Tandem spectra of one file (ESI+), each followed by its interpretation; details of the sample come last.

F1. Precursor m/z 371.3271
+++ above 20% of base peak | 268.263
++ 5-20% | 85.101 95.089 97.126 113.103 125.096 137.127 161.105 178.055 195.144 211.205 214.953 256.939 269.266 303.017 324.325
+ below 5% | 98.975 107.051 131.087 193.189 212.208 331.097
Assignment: Ion formula C21H43N2O3+; adduct and structure open. Estimated probability 0.98. Observed at 369 s.

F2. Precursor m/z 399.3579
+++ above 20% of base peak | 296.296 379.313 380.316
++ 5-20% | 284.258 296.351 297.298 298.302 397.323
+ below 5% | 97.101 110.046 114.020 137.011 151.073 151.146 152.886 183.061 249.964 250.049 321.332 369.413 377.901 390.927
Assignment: Likely formula C23H46N2O3 ([M+H]+, ion C23H47N2O3+). Class: Carboxylic acids and derivatives. Estimated probability 0.93. Observed at 408 s.
Chance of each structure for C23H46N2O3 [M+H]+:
- pendecamaine, CCCCCCCCCCCCCCCC(=O)NCCC[N+](C)(C)CC(=O)[O-]: 0.47
- other: 0.53

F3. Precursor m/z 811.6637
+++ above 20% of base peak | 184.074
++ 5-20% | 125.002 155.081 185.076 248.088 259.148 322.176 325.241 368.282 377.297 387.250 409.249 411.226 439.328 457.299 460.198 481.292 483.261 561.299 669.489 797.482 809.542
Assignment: sphingomyelin; SM 42:3;O2; C47H91N2O6P; [M+H]+. Observed at 501 s.

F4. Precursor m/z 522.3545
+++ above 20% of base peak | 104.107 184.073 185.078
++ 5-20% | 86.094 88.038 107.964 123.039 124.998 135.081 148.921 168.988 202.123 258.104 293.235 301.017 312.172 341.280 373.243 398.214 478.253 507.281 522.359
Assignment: Fragments are those of a lysophosphatidylcholine. Mass fits LPC 18:1, C26H52NO7P, as [M+H]+. Double-bond position and branching are not determined. Observed at 421 s.

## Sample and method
Species: Mus musculus
MS platform: maXis
Sex: female
Method: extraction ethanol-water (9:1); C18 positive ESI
Health: healthy
Genotype: specific pathogen free
Extract: ethanol-water (9:1)
Title: 3D Germ Free and Specific Pathogen Free Mice
